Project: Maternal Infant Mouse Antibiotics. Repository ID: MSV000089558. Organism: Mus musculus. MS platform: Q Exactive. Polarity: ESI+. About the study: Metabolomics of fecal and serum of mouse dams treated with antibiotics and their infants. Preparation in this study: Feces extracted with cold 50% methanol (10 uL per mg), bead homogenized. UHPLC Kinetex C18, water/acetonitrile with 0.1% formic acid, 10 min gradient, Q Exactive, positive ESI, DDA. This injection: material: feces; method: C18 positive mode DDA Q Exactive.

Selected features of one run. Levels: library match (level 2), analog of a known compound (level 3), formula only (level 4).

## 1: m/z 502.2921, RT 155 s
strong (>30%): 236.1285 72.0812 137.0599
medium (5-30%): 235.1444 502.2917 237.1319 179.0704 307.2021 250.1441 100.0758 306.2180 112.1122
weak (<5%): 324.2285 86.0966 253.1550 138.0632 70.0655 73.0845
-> Ion C27H40N3O6+, likely [M+H]+ of C27H39N3O6; structure open.
Structure candidates for C27H39N3O6 [M+H]+, most likely first: COc1cc(CCC(=O)NCCCCNCCCNC(=O)CCc2ccc(O)c(OC)c2)ccc1O (in silico) (0.16); COc1ccc(CCC(=O)NCCCCNCCCNC(=O)CCc2ccc(OC)c(O)c2)cc1O (in silico) (0.03); other (0.81)
Annotated peaks: 502.2917 = C27H40N3O6+ (precursor); 324.2285 = C17H30N3O3+ (loss of C10H10O3); 307.2021 = C17H27N2O3+ (loss of C10H13NO3); 306.2180 = C17H28N3O2+ (loss of C10H12O4); 250.1441 = C14H20NO3+; 236.1285 = C13H18NO3+; 235.1444 = C13H19N2O2+; 179.0704 = C10H11O3+; 137.0599 = C8H9O2+; 112.1122 = C7H14N+; 100.0758 = C5H10NO+; 72.0812 = C4H10N+

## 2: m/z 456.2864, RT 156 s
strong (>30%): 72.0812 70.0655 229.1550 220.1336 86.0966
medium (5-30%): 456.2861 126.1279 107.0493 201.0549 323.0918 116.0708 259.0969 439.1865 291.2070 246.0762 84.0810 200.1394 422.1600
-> Ion formula C26H38N3O4+; adduct and structure open. Likely class: Phenols.
Annotated peaks: 456.2861 = C26H38N3O4+ (precursor); 291.2070 = C17H27N2O2+ (loss of C9H11NO2); 259.0969 = C15H15O4+ (loss of C11H23N3); 246.0762 = C13H12NO4+; 229.1550 = C11H21N2O3+; 220.1336 = C13H18NO2+; 201.0549 = C12H9O3+; 200.1394 = C9H18N3O2+; 126.1279 = C8H16N+; 116.0708 = C5H10NO2+; 107.0493 = C7H7O+; 86.0966 = C5H12N+; 84.0810 = C5H10N+; 72.0812 = C4H10N+; 70.0655 = C4H8N+

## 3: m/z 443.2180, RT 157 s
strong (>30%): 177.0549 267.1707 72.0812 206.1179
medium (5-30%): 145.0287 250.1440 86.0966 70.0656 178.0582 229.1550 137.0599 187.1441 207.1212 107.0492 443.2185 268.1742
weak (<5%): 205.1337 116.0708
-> Tentative composition C24H31N2O6+.
Annotated peaks: 443.2185 = C24H31N2O6+ (precursor); 267.1707 = C14H23N2O3+ (loss of C10H8O3); 250.1440 = C14H20NO3+ (loss of C10H11NO3); 229.1550 = C11H21N2O3+; 206.1179 = C12H16NO2+; 205.1337 = C12H17N2O+; 187.1441 = C9H19N2O2+; 177.0549 = C10H9O3+; 145.0287 = C9H5O2+; 137.0599 = C8H9O2+; 107.0492 = C7H7O+; 86.0966 = C5H12N+; 72.0812 = C4H10N+; 70.0656 = C4H8N+

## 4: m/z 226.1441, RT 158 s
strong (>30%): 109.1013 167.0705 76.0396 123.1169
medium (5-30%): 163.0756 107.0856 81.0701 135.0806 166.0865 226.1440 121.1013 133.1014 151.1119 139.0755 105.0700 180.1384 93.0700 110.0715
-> Ion formula C12H20NO3+; adduct and structure open. Likely class: Carboxylic acids and derivatives.
Annotated peaks: 226.1440 = C12H20NO3+ (precursor); 180.1384 = C11H18NO+ (loss of CH2O2); 167.0705 = C9H11O3+ (loss of C3H9N); 166.0865 = C9H12NO2+ (loss of C3H8O); 163.0756 = C10H11O2+ (loss of C2H9NO); 151.1119 = C10H15O+ (loss of C2H5NO2); 139.0755 = C8H11O2+ (loss of C4H9NO); 135.0806 = C9H11O+ (loss of C3H9NO2); 133.1014 = C10H13+ (loss of C2H7NO3); 123.1169 = C9H15+ (loss of C3H5NO3); 109.1013 = C8H13+ (loss of C4H7NO3); 107.0856 = C8H11+ (loss of C4H9NO3); 105.0700 = C8H9+ (loss of C4H11NO3); 93.0700 = C7H9+ (loss of C5H11NO3); 81.0701 = C6H9+ (loss of C6H11NO3); 76.0396 = C2H6NO2+ (loss of C10H14O)

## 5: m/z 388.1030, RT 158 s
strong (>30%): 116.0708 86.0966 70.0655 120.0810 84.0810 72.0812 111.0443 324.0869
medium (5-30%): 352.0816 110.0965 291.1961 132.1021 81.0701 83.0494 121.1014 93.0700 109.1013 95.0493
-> Precursor ion composition C19H18NO8+; no structure assigned.
Annotated peaks: 352.0816 = C19H14NO6+ (loss of 2 H2O); 324.0869 = C18H14NO5+ (loss of CH2O2 + H2O); 111.0443 = C6H7O2+; 95.0493 = C6H7O+; 93.0700 = C7H9+; 83.0494 = C5H7O+; 81.0701 = C6H9+

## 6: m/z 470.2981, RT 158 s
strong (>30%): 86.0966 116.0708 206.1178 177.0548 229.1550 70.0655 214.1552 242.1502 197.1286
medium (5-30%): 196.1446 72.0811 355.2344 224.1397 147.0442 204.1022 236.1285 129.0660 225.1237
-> Ion C22H40N5O6+, likely [M+H]+ of C22H39N5O6; structure open.
Structure candidates for C22H39N5O6 [M+H]+, most likely first: Gln-Leu-Leu-Pro, CC(C)CC(NC(=O)C(N)CCC(N)=O)C(=O)NC(CC(C)C)C(=O)N1CCCC1C(=O)O (0.11); other (0.89)
Annotated peaks: 355.2344 = C17H31N4O4+ (loss of C5H9NO2); 242.1502 = C11H20N3O3+; 236.1285 = C13H18NO3+; 229.1550 = C11H21N2O3+; 225.1237 = C11H17N2O3+; 224.1397 = C11H18N3O2+; 214.1552 = C10H20N3O2+; 206.1178 = C12H16NO2+; 204.1022 = C12H14NO2+; 197.1286 = C10H17N2O2+; 196.1446 = C10H18N3O+; 177.0548 = C10H9O3+; 147.0442 = C9H7O2+; 129.0660 = C5H9N2O2+; 116.0708 = C5H10NO2+; 86.0966 = C5H12N+; 72.0811 = C4H10N+; 70.0655 = C4H8N+

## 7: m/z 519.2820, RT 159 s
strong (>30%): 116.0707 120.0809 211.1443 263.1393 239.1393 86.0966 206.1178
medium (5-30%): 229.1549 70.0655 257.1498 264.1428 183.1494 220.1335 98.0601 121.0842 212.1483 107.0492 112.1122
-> Ion C26H39N4O7+, likely [M+H]+ of C26H38N4O7; structure open. Likely class: Carboxylic acids and derivatives.
Annotated peaks: 263.1393 = C14H19N2O3+; 257.1498 = C12H21N2O4+; 239.1393 = C12H19N2O3+; 229.1549 = C11H21N2O3+; 220.1335 = C13H18NO2+; 211.1443 = C11H19N2O2+; 206.1178 = C12H16NO2+; 183.1494 = C10H19N2O+; 120.0809 = C8H10N+; 116.0707 = C5H10NO2+; 112.1122 = C7H14N+; 107.0492 = C7H7O+; 98.0601 = C5H8NO+; 86.0966 = C5H12N+; 70.0655 = C4H8N+

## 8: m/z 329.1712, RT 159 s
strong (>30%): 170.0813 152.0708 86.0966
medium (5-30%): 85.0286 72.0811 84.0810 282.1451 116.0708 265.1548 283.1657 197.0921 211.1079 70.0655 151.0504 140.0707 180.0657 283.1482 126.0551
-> Ion C15H25N2O6+, likely [M+H]+ of C15H24N2O6; structure open. Likely class: Carboxylic acids and derivatives.
Annotated peaks: 283.1657 = C14H23N2O4+ (loss of CH2O2); 265.1548 = C14H21N2O3+ (loss of CH2O2 + H2O); 211.1079 = C10H15N2O3+ (loss of C5H10O3); 197.0921 = C9H13N2O3+ (loss of C6H12O3); 180.0657 = C9H10NO3+ (loss of C6H15NO3); 170.0813 = C8H12NO3+ (loss of C7H13NO3); 152.0708 = C8H10NO2+ (loss of C7H15NO4); 151.0504 = C7H7N2O2+ (loss of C8H18O4); 140.0707 = C7H10NO2+ (loss of C8H15NO4); 126.0551 = C6H8NO2+; 116.0708 = C5H10NO2+; 86.0966 = C5H12N+; 85.0286 = C4H5O2+; 84.0810 = C5H10N+; 72.0811 = C4H10N+; 70.0655 = C4H8N+

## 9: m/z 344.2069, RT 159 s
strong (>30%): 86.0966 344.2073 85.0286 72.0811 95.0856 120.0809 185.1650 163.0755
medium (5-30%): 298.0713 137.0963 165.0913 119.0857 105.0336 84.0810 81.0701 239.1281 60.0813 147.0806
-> Lipid: CAR 10:2;O2 (C17H29NO6, [M+H]+).
Annotated peaks: 344.2073 = C17H30NO6+ (precursor); 239.1281 = C13H19O4+ (loss of C4H11NO2); 165.0913 = C10H13O2+ (loss of C7H17NO4); 163.0755 = C10H11O2+ (loss of C7H19NO4); 147.0806 = C10H11O+ (loss of C7H19NO5); 137.0963 = C9H13O+; 120.0809 = C8H10N+; 119.0857 = C9H11+; 105.0336 = C7H5O+; 95.0856 = C7H11+; 86.0966 = C5H12N+; 85.0286 = C4H5O2+; 84.0810 = C5H10N+; 81.0701 = C6H9+; 72.0811 = C4H10N+; 60.0813 = C3H10N+

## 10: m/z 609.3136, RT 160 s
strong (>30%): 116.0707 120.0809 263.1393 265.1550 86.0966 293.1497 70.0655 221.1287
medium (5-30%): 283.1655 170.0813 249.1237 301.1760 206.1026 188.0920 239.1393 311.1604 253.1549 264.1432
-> Ion C29H45N4O10+, likely [M+H]+ of C29H44N4O10; structure open. Likely class: Carboxylic acids and derivatives.
Annotated peaks: 311.1604 = C15H23N2O5+; 301.1760 = C14H25N2O5+; 293.1497 = C15H21N2O4+; 283.1655 = C14H23N2O4+; 265.1550 = C14H21N2O3+; 263.1393 = C14H19N2O3+; 253.1549 = C13H21N2O3+; 249.1237 = C13H17N2O3+; 239.1393 = C12H19N2O3+; 221.1287 = C12H17N2O2+; 206.1026 = C8H16NO5+; 188.0920 = C8H14NO4+; 170.0813 = C8H12NO3+; 120.0809 = C8H10N+; 116.0707 = C5H10NO2+; 86.0966 = C5H12N+; 70.0655 = C4H8N+

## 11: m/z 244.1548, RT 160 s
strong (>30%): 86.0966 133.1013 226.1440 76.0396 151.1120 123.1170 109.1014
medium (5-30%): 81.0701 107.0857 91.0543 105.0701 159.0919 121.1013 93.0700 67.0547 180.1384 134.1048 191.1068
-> Ion formula C12H22NO4+; adduct and structure open. Likely class: Carboxylic acids and derivatives.
Annotated peaks: 226.1440 = C12H20NO3+ (loss of H2O); 191.1068 = C12H15O2+ (loss of 2 H2O + NH3); 180.1384 = C11H18NO+ (loss of CH2O2 + H2O); 151.1120 = C10H15O+ (loss of C2H7NO3); 133.1013 = C10H13+ (loss of C2H9NO4); 123.1170 = C9H15+ (loss of C3H7NO4); 109.1014 = C8H13+ (loss of C4H9NO4); 107.0857 = C8H11+ (loss of C4H11NO4); 105.0701 = C8H9+ (loss of C4H13NO4); 93.0700 = C7H9+ (loss of C5H13NO4); 91.0543 = C7H7+ (loss of C5H15NO4); 86.0966 = C5H12N+ (loss of C7H10O4); 81.0701 = C6H9+ (loss of C6H13NO4); 76.0396 = C2H6NO2+ (loss of C10H16O2); 67.0547 = C5H7+ (loss of C7H15NO4)

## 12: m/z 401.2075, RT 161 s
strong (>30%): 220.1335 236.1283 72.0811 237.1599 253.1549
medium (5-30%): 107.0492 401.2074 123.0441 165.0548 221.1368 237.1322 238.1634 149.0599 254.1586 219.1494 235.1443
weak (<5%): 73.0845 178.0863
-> Ion C22H29N2O5+, likely [M+H]+ of C22H28N2O5; structure open.
Structure candidates for C22H28N2O5 [M+H]+, most likely first: O=C(CCc1ccc(O)cc1)NCCCCNC(=O)CCc1ccc(O)c(O)c1 (in silico) (0.21); other (0.79)
Annotated peaks: 401.2074 = C22H29N2O5+ (precursor); 253.1549 = C13H21N2O3+ (loss of C9H8O2); 237.1599 = C13H21N2O2+ (loss of C9H8O3); 236.1283 = C13H18NO3+ (loss of C9H11NO2); 235.1443 = C13H19N2O2+ (loss of C9H10O3); 220.1335 = C13H18NO2+ (loss of C9H11NO3); 219.1494 = C13H19N2O+ (loss of C9H10O4); 165.0548 = C9H9O3+; 149.0599 = C9H9O2+; 123.0441 = C7H7O2+; 107.0492 = C7H7O+; 72.0811 = C4H10N+

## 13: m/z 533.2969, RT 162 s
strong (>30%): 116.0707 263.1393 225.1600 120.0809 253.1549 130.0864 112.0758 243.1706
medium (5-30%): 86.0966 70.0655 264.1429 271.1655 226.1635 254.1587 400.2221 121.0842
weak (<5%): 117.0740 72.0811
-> Ion C27H41N4O7+, likely [M+H]+ of C27H40N4O7; structure open.
Annotated peaks: 271.1655 = C13H23N2O4+; 263.1393 = C14H19N2O3+; 253.1549 = C13H21N2O3+; 243.1706 = C12H23N2O3+; 225.1600 = C12H21N2O2+; 130.0864 = C6H12NO2+; 120.0809 = C8H10N+; 116.0707 = C5H10NO2+; 112.0758 = C6H10NO+; 86.0966 = C5H12N+; 72.0811 = C4H10N+; 70.0655 = C4H8N+

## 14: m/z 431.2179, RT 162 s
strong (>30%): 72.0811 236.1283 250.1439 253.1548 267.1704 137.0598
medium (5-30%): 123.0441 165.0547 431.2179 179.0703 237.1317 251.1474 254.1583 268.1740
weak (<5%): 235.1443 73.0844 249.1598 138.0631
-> Ion C23H31N2O6+, likely [M+H]+ of C23H30N2O6; structure open. Likely class: Phenols.
Structure candidates for C23H30N2O6 [M+H]+, most likely first: COc1cc(CCC(=O)NCCCCNC(=O)CCc2ccc(O)c(O)c2)ccc1O (in silico) (0.20); COc1ccc(CCC(=O)NCCCCNC(=O)CCc2ccc(O)c(O)c2)cc1O (in silico) (0.03); other (0.77)
Annotated peaks: 431.2179 = C23H31N2O6+ (precursor); 267.1704 = C14H23N2O3+ (loss of C9H8O3); 253.1548 = C13H21N2O3+ (loss of C10H10O3); 250.1439 = C14H20NO3+ (loss of C9H11NO3); 236.1283 = C13H18NO3+ (loss of C10H13NO3); 235.1443 = C13H19N2O2+ (loss of C10H12O4); 179.0703 = C10H11O3+; 165.0547 = C9H9O3+; 137.0598 = C8H9O2+; 123.0441 = C7H7O2+; 72.0811 = C4H10N+

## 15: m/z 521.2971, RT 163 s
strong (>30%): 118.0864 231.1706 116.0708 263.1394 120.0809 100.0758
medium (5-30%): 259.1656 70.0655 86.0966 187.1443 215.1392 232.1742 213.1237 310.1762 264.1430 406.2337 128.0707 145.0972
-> Ion C26H41N4O7+, likely [M+H]+ of C26H40N4O7; structure open.
Annotated peaks: 406.2337 = C21H32N3O5+ (loss of C5H9NO2); 310.1762 = C15H24N3O4+; 263.1394 = C14H19N2O3+; 259.1656 = C12H23N2O4+; 231.1706 = C11H23N2O3+; 215.1392 = C10H19N2O3+; 213.1237 = C10H17N2O3+; 187.1443 = C9H19N2O2+; 145.0972 = C6H13N2O2+; 128.0707 = C6H10NO2+; 120.0809 = C8H10N+; 118.0864 = C5H12NO2+; 116.0708 = C5H10NO2+; 100.0758 = C5H10NO+; 86.0966 = C5H12N+; 70.0655 = C4H8N+

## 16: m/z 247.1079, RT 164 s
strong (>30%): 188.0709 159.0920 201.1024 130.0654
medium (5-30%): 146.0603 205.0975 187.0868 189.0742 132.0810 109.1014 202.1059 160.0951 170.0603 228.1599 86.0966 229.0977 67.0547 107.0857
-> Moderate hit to N-Acetyltryptophan, CC(=O)NC(Cc1c[nH]c2ccccc12)C(=O)O; C13H14N2O3 as [M+H]+. The formula is firmer than the structure. Belongs to Organic acids and derivatives > Carboxylic acids and derivatives.
Annotated peaks: 229.0977 = C13H13N2O2+ (loss of H2O); 205.0975 = C11H13N2O2+ (loss of C2H2O); 201.1024 = C12H13N2O+ (loss of CH2O2); 188.0709 = C11H10NO2+ (loss of C2H5NO); 187.0868 = C11H11N2O+ (loss of C2H4O2); 170.0603 = C11H8NO+ (loss of C2H7NO2); 159.0920 = C10H11N2+ (loss of C3H4O3); 146.0603 = C9H8NO+ (loss of C4H7NO2); 132.0810 = C9H10N+ (loss of C4H5NO3); 130.0654 = C9H8N+ (loss of C4H7NO3)

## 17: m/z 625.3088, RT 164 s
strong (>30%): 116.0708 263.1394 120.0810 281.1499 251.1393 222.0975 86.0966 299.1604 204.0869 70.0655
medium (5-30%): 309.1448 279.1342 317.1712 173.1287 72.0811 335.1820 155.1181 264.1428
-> Ion C29H45N4O11+, likely [M+H]+ of C29H44N4O11; structure open.
Structure candidates for C29H44N4O11 [M+H]+, most likely first: CCC(C)C(NC(=O)C(CO)NCC(=O)C(O)C(O)C(O)CO)C(=O)NC(Cc1ccccc1)C(=O)N1CCCC1C(=O)O (in silico) (0.07); CC(C)CC(NC(=O)C(CO)NCC(=O)C(O)C(O)C(O)CO)C(=O)NC(Cc1ccccc1)C(=O)N1CCCC1C(=O)O (in silico) (0.05); other (0.88)
Annotated peaks: 335.1820 = C14H27N2O7+; 317.1712 = C14H25N2O6+; 309.1448 = C15H21N2O5+; 299.1604 = C14H23N2O5+; 281.1499 = C14H21N2O4+; 279.1342 = C14H19N2O4+; 263.1394 = C14H19N2O3+; 251.1393 = C13H19N2O3+; 222.0975 = C8H16NO6+; 204.0869 = C8H14NO5+; 173.1287 = C8H17N2O2+; 155.1181 = C8H15N2O+; 120.0810 = C8H10N+; 116.0708 = C5H10NO2+; 86.0966 = C5H12N+; 72.0811 = C4H10N+; 70.0655 = C4H8N+

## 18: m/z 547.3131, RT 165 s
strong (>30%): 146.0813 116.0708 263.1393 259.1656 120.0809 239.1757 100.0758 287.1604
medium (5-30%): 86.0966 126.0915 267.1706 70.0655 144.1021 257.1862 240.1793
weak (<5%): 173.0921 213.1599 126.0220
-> Ion formula C28H43N4O7+; adduct and structure open.
Annotated peaks: 287.1604 = C13H23N2O5+; 267.1706 = C14H23N2O3+; 263.1393 = C14H19N2O3+; 259.1656 = C12H23N2O4+; 257.1862 = C13H25N2O3+; 239.1757 = C13H23N2O2+; 146.0813 = C6H12NO3+; 144.1021 = C7H14NO2+; 126.0915 = C7H12NO+; 120.0809 = C8H10N+; 116.0708 = C5H10NO2+; 100.0758 = C5H10NO+; 86.0966 = C5H12N+; 70.0655 = C4H8N+

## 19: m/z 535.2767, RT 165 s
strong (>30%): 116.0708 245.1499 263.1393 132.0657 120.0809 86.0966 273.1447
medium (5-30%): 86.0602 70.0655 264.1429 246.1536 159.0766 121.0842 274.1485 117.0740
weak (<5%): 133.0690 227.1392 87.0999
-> Ion formula C26H39N4O8+; adduct and structure open.
Annotated peaks: 273.1447 = C12H21N2O5+; 263.1393 = C14H19N2O3+; 245.1499 = C11H21N2O4+; 159.0766 = C6H11N2O3+; 132.0657 = C5H10NO3+; 120.0809 = C8H10N+; 116.0708 = C5H10NO2+; 86.0966 = C5H12N+; 86.0602 = C4H8NO+; 70.0655 = C4H8N+

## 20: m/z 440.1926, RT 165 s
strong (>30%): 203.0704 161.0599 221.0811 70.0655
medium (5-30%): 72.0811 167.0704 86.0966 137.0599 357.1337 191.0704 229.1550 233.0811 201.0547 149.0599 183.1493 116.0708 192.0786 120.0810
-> Ion formula C21H30NO9+; adduct and structure open.
Annotated peaks: 357.1337 = C20H21O6+ (loss of CH9NO3); 233.0811 = C13H13O4+; 221.0811 = C12H13O4+; 203.0704 = C12H11O3+; 201.0547 = C12H9O3+; 192.0786 = C11H12O3+•; 191.0704 = C11H11O3+; 167.0704 = C9H11O3+; 161.0599 = C10H9O2+; 149.0599 = C9H9O2+; 137.0599 = C8H9O2+
